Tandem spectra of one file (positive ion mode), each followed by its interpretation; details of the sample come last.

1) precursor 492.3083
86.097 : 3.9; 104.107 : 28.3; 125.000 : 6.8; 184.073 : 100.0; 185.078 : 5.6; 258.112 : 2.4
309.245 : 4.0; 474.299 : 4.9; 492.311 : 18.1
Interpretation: Lipid: LPC 16:2 (C24H46NO7P, [M+H]+). Retention time: 6.3 min.

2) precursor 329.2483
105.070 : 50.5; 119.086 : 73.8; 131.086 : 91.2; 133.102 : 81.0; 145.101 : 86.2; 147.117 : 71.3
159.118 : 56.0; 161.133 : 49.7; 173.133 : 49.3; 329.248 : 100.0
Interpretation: The ion is C22H33O2+. Class: Fatty Acyls. Confidence 1.00. Retention time: 8.4 min.

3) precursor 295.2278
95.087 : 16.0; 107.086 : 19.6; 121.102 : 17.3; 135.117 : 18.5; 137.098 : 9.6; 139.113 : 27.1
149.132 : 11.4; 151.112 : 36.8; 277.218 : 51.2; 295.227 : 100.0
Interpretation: Ion C18H31O3+, likely [M+H]+ of C18H30O3; structure open. Confidence 0.92. Retention time: 8.0 min.
Possible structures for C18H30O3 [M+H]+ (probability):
CCCc1oc(CCCCCCCCC(=O)O)c(C)c1C, p=45%
not listed, p=55%

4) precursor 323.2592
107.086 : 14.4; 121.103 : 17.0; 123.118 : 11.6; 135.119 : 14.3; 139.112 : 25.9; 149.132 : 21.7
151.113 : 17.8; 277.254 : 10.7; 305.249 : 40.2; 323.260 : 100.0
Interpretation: Ion C20H35O3+, likely [M+H]+ of C20H34O3; structure open. Confidence 0.98. Retention time: 8.7 min.
Possible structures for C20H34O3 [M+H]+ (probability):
CCCc1oc(CCCCCCCCCCC(=O)O)c(C)c1C, p=47%
CC1=C(CCC(C)CCCC(C)CC(=O)O)C(C)(C)CCC1=O, p=4%
not listed, p=49%

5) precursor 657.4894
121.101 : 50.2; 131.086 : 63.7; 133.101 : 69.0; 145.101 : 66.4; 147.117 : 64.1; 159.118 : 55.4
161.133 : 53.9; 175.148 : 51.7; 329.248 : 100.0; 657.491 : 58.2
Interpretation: The ion is C44H65O4+. Class: Fatty Acyls. Confidence 0.95. Retention time: 8.4 min.

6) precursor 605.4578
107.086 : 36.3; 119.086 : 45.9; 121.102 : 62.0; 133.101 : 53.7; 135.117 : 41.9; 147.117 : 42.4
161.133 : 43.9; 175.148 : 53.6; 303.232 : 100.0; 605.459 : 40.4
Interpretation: The ion is C40H61O4+. Class: Fatty Acyls. Confidence 1.00. Retention time: 8.2 min.

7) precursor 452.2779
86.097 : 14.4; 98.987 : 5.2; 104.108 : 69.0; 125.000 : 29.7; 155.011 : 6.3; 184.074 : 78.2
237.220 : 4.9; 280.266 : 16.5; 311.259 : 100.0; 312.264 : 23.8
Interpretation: Assigned ions: 311.259 C19H35O3+, 125.000 C2H6O4P+, 104.108 C5H14NO+. The ion is C21H43NO7P+. Class: Glycerophospholipids. Confidence 1.00. Retention time: 6.6 min.

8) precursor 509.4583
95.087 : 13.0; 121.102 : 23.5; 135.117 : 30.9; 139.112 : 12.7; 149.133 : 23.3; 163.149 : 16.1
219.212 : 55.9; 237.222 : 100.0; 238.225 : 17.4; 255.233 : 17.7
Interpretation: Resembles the [M+H]+ spectrum of *OC(CC=CCCCCCCCC(=O)O)CCCCCC with * = one 16:1 acyl chain (m/z 535.4721); the precursor differs by -C2H2. That gives C32H60O4 ([M+H]+). The scaffold is a hypothesis. Retention time: 8.4 min.

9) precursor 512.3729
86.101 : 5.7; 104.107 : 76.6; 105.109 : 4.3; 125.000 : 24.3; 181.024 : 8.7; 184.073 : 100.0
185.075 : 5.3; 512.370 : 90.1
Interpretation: The ion is C25H55NO7P+. Class: Glycerophospholipids. Confidence 0.99. Retention time: 6.9 min.

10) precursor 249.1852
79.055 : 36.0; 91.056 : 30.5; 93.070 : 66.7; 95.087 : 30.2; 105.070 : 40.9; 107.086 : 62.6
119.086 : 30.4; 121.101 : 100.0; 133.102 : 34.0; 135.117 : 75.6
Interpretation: The ion is C16H25O2+. Confidence 1.00. Retention time: 7.2 min.

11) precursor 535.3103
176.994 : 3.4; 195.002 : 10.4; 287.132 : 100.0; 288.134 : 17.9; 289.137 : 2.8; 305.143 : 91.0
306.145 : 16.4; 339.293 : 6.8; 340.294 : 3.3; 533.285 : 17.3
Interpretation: Unassigned. Retention time: 7.2 min.

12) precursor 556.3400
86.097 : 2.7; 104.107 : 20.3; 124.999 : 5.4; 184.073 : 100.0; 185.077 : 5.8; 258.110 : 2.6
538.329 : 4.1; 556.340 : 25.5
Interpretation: LPC 21:5, C29H50NO7P, [M+H]+; lysophosphatidylcholine by its class-specific fragments. The chain is known only by its carbons and double bonds. Retention time: 6.8 min.

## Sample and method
Source given for the study: food metagenome
Instrument: maXis
Method: dilution 5x
Material: kaplin smelt 18
Data set: GFOP - subsets - Qemistree
Repository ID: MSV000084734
